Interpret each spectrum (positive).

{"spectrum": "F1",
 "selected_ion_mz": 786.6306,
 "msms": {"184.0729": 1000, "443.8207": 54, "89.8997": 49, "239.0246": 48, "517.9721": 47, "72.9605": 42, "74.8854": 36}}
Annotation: Unassigned.

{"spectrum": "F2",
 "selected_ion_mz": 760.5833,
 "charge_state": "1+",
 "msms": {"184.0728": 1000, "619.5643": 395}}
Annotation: The ion is C42H83NO8P+.
Annotated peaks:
- m/z 184.0728 C5H15NO4P+
- m/z 619.5643 C40H75O4+ loss of C2H8NO4P

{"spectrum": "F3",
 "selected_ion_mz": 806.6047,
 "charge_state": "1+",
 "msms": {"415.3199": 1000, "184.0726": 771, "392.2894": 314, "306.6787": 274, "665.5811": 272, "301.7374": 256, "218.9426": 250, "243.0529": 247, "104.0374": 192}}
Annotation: The ion is C47H85NO7P+.
Annotated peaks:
- m/z 184.0726 C5H15NO4P+
- m/z 243.0529 C13H9NO4+•
- m/z 392.2894 C20H43NO4P+
- m/z 415.3199 C27H43O3+

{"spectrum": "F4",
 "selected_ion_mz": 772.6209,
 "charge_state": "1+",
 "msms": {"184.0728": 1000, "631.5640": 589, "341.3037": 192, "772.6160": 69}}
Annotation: [M+H]+ of PC O-36:2, C44H86NO7P (rule-based lipid annotation).
Annotated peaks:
- m/z 184.0728 C5H15NO4P+
- m/z 341.3037 C21H41O3+
- m/z 631.5640 C41H75O4+ loss of C3H12NO3P
- m/z 772.6160 C44H87NO7P+ (precursor)

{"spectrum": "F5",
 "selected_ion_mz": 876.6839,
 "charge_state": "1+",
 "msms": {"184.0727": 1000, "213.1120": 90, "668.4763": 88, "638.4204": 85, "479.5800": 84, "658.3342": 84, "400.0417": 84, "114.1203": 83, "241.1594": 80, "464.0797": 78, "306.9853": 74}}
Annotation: [M+H]+ of PC O-44:6, C52H94NO7P (rule-based lipid annotation).
Annotated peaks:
- m/z 184.0727 C5H15NO4P+
- m/z 213.1120 C11H17O4+

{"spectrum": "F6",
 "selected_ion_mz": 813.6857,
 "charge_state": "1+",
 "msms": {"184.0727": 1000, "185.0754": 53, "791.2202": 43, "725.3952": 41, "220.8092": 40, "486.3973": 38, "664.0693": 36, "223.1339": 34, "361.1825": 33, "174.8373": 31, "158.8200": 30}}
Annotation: Level 3: SM 42:2;O2 | C47H93N2O6P | [M+H]+.
Annotated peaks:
- m/z 184.0727 C5H15NO4P+

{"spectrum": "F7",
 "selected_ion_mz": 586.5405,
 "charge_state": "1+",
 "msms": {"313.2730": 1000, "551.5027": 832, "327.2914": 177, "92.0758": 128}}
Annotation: Likely formula C35H68O5 ([M+NH4]+, ion C35H72NO5+).
Annotated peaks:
- m/z 313.2730 C19H37O3+
- m/z 551.5027 C35H67O4+ loss of H2O + NH3

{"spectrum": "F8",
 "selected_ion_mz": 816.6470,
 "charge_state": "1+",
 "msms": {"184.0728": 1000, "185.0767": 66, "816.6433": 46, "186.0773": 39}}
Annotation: Likely formula C46H90NO8P ([M+H]+, ion C46H91NO8P+).
Annotated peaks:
- m/z 184.0728 C5H15NO4P+
- m/z 816.6433 C46H91NO8P+ (precursor)

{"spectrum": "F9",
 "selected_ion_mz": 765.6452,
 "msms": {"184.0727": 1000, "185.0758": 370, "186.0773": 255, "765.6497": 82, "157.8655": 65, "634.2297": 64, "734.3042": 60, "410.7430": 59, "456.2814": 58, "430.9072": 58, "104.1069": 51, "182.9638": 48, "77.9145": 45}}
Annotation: No confident match or formula.

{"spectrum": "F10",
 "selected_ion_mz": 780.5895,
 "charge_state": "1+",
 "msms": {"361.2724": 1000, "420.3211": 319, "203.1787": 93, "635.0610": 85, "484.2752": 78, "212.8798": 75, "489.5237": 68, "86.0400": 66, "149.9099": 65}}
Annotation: The ion is C45H83NO7P+. Class: Glycerophospholipids.
Annotated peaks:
- m/z 203.1787 C15H23+
- m/z 361.2724 C23H37O3+
- m/z 420.3211 C22H47NO4P+

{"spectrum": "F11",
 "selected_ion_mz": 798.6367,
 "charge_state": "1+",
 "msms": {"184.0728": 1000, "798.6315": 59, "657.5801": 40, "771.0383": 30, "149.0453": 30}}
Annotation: Level 3: PC O-38:3 | C46H88NO7P | [M+H]+.
Annotated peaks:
- m/z 184.0728 C5H15NO4P+
- m/z 798.6315 C46H89NO7P+ (precursor)

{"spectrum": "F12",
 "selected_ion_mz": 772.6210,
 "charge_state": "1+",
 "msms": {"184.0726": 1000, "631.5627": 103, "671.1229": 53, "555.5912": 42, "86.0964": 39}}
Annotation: Level 3: PC O-36:2 | C44H86NO7P | [M+H]+. Sum composition; the individual chains are not resolved.
Annotated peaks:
- m/z 184.0726 C5H15NO4P+
- m/z 631.5627 C41H75O4+ loss of C3H12NO3P

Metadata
Source: Homo sapiens
MS platform: Thermo Q Exactive Orbitrap
Strain: CWR22res
Extract: butanol-methanol 1:1
Genotype: THEM6 overexpression
Material: prostate cancer cells
This injection: chromatography: Reversed phase; Acquity CSH C18 (100 x 2.1mm, 1.7um); condition: CWR22res_T6_OE
Project: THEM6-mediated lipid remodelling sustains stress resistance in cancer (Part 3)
